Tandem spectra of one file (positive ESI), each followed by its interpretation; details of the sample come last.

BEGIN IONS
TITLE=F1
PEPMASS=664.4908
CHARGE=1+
81.0702 17 C6H9+
83.0858 11 C6H11+
85.1015 9 C6H13+
91.9024 5
95.0857 18 C7H11+
97.1016 8 C7H13+
109.1014 14 C8H13+
111.1171 9 C8H15+
123.1170 7 C9H15+
509.4576 30 C32H61O4+
523.4730 100 C33H63O4+
END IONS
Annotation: phosphatidylethanolamine; PE 30:0; C35H70NO8P; [M+H]+. Only the total of carbons and double bonds is known. RT = 6.8 min

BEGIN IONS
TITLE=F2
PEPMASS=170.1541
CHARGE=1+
111.1170 21 C8H15+ (C2H5NO lost)
128.1434 100 C8H18N+ (C2H2O lost)
170.1541 86 precursor
END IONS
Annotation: C10H20NO+; most likely C10H19NO as [M+H]+. No structure assigned. RT = 6.8 min

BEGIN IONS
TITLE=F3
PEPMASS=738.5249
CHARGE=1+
81.0703 13 C6H9+
83.0858 10 C6H11+
91.9052 6
95.0857 18 C7H11+
109.1014 10 C8H13+
111.1173 4 C8H15+
121.1017 11 C9H13+
123.1168 6 C9H15+
135.1165 6 C10H15+
194.0398 4
299.2584 45 C18H35O3+
523.4722 7 C33H63O4+
549.4891 100 C35H65O4+
738.5176 16
END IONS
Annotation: C38H77NO10P+; most likely C38H73O10P as [M+NH4]+. No structure assigned. Class: Glycerophospholipids. RT = 6.8 min.
Possible structures for C38H73O10P [M+NH4]+ (probability): CCCCCCCCCCCCCCC(=O)OCC(COP(=O)(O)OCC(O)CO)OC(=O)CCCCCCCC1CC1CCCCCC: 0.21; none of these: 0.79

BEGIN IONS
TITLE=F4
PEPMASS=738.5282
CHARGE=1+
81.0701 12 C6H9+
83.0859 9 C6H11+
91.9020 5
91.9071 5
93.0700 5 C7H9+
95.0856 17 C7H11+
97.1012 5 C7H13+
109.1013 15 C8H13+
111.1167 7 C8H15+
121.1011 9 C9H13+
123.1168 10 C9H15+
135.1173 5 C10H15+
149.1322 5 C11H17+
163.1477 5 C12H19+
174.1785 4
179.0514 5
297.2109 4
299.2583 46 C18H35O3+
523.4742 10 C33H63O4+
549.4879 100 C35H65O4+
END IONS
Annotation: Fragments are those of a phosphatidylglycerol (or its isomer BMP). Mass fits PG 32:1, C38H73O10P, as [M+NH4]+. Sum composition; the individual chains are not resolved. RT = 6.8 min

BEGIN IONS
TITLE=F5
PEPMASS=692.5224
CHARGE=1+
81.0701 29 C6H9+
83.0857 20 C6H11+
85.1014 12 C6H13+
95.0856 39 C7H11+
97.1014 20 C7H13+
109.1015 21 C8H13+
111.1170 11 C8H15+
123.1169 15 C9H15+
137.1326 8 C10H17+
268.2638 5 C17H34NO+
537.4882 79 C34H65O4+
551.5040 100 C35H67O4+
END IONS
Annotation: [M+H]+ of PE 32:0, C37H74NO8P (rule-based lipid annotation). Only the total of carbons and double bonds is known. RT = 6.8 min

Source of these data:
Organism: Bacillus subtilis
MS platform: Q Exactive
Preparation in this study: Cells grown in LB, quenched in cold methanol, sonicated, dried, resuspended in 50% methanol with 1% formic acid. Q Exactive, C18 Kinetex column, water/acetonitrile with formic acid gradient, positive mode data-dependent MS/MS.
Data set: Bacillus-Fungus interaction IV
